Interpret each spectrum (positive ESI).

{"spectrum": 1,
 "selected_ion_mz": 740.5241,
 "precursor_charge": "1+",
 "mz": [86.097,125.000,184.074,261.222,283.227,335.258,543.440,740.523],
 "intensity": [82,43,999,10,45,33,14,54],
 "ion": ["C5H12N+","C2H6O4P+","C5H15NO4P+","","C17H31O3+","","","C41H75NO8P+ precursor"]}
Interpretation: Ion formula C41H75NO8P+; adduct and structure open. Class: Glycerophospholipids. RT 243 s. Collision energy 30.

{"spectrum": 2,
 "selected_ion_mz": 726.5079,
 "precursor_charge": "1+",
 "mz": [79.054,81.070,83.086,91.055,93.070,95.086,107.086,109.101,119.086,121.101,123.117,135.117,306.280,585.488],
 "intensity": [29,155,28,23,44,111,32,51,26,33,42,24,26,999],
 "ion": ["","C6H9+","","","C7H9+","C7H11+","","C8H13+","","","C9H15+","","","C38H65O4+"]}
Interpretation: Fragments are those of a phosphatidylethanolamine. Mass fits PE 35:4, C40H72NO8P, as [M+H]+. RT 270 s. Collision energy 30.

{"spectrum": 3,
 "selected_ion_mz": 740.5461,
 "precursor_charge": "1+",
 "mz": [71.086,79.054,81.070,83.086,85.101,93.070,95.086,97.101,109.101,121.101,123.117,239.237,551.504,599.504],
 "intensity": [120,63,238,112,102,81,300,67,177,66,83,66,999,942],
 "ion": ["C5H11+","C6H7+","C6H9+","C6H11+","C6H13+","C7H9+","C7H11+","C7H13+","C8H13+","C9H13+","C9H15+","C16H31O+","C35H67O4+",""]}
Interpretation: The ion is best explained as C38H79NO10P+. RT 290 s. Collision energy 30.

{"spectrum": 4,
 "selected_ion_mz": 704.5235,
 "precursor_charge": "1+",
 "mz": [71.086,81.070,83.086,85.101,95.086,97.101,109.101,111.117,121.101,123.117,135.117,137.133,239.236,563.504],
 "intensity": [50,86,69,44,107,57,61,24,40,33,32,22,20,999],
 "ion": ["C5H11+","C6H9+","C6H11+","C6H13+","C7H11+","C7H13+","C8H13+","","","","","","","C36H67O4+"]}
Interpretation: [M+H]+ of PE 33:1, C38H74NO8P (rule-based lipid annotation). RT 319 s. Collision energy 30.

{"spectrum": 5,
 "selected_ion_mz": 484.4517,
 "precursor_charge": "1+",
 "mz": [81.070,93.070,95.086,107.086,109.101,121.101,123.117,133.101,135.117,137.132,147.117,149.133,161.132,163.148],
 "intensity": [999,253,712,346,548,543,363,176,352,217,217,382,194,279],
 "ion": ["C6H9+","C7H9+","C7H11+","C8H11+","C8H13+","C9H13+","C9H15+","C10H13+","C10H15+","C10H17+","C11H15+","C11H17+","C12H17+","C12H19+"]}
Interpretation: Ion formula C33H58NO+; adduct and structure open. Class: Prenol lipids. RT 323 s. Collision energy 30.

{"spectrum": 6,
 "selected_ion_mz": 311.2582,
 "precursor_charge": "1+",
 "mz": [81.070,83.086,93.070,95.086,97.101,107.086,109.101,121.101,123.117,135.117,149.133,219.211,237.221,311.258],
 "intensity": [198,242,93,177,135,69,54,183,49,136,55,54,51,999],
 "ion": ["C6H9+","C6H11+","C7H9+","C7H11+","C7H13+","C8H11+","C8H13+","C9H13+","C9H15+","C10H15+","C11H17+","C16H27+ loss of C3H8O3","C16H29O+ loss of C3H6O2","C19H35O3+ precursor"]}
Interpretation: Ion formula C19H35O3+; adduct and structure open. RT 328 s. Collision energy 30.

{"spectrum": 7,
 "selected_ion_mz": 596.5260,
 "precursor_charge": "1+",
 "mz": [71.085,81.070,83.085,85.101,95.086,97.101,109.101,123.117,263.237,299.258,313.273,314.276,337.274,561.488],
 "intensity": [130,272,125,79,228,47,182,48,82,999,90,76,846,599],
 "ion": ["C5H11+","C6H9+","C6H11+","C6H13+","C7H11+","C7H13+","C8H13+","C9H15+","C18H31O+","C18H35O3+","C19H37O3+","","C21H37O3+","C36H65O4+ loss of H2O + NH3"]}
Interpretation: diacylglycerol; DG 15:0_18:2; C36H66O5; [M+NH4]+. RT 359 s. Collision energy 30.

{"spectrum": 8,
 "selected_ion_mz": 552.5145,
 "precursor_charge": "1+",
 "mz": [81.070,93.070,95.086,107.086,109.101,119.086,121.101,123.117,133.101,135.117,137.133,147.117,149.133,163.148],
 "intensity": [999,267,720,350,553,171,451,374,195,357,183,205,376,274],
 "ion": ["C6H9+","C7H9+","C7H11+","C8H11+","C8H13+","C9H11+","C9H13+","C9H15+","C10H13+","C10H15+","C10H17+","C11H15+","C11H17+","C12H19+"]}
Interpretation: Ion formula C38H66NO+; adduct and structure open. RT 389 s. Collision energy 30.

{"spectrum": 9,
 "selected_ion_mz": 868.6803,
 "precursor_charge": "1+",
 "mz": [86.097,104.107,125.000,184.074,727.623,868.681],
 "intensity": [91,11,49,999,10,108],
 "ion": ["C5H12N+","","C2H6O4P+","C5H15NO4P+","","C50H95NO8P+ precursor"]}
Interpretation: Lipid: PC 42:3 (C50H94NO8P, [M+H]+). RT 424 s. Collision energy 30.

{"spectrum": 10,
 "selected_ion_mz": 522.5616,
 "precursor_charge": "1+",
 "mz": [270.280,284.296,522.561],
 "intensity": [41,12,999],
 "ion": ["C17H36NO+","","C35H72NO+ precursor"]}
Interpretation: Ion formula C35H72NO+; adduct and structure open. RT 462 s. Collision energy 30.
Candidates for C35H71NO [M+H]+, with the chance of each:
- N-octadecylheptadecanamide, CCCCCCCCCCCCCCCCCCNC(=O)CCCCCCCCCCCCCCCC, p=0.22
- N-octadecylheptadecan-1-imine oxide, CCCCCCCCCCCCCCCCC=[N+]([O-])CCCCCCCCCCCCCCCCCC, p=0.04
- other, p=0.74

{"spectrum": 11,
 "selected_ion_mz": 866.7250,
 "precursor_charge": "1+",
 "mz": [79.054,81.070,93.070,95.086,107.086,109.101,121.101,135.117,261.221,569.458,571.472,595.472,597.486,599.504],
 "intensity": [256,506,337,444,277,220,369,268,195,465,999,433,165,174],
 "ion": ["C6H7+","C6H9+","C7H9+","C7H11+","C8H11+","C8H13+","C9H13+","C10H15+","C18H29O+","C37H61O4+","C37H63O4+","C39H63O4+","","C39H67O4+"]}
Interpretation: Level 3: TG 52:7 | C55H92O6 | [M+NH4]+. RT 532 s. Collision energy 30.

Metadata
Species: Arabidopsis thaliana
MS platform: Thermo Q Exactive HF hybrid Orbitrap
Material: plant tissue
Method: lipidomics, CSH C18, positive mode
Study: Arabidopsis Nit1 knockout metabolomics
Accession: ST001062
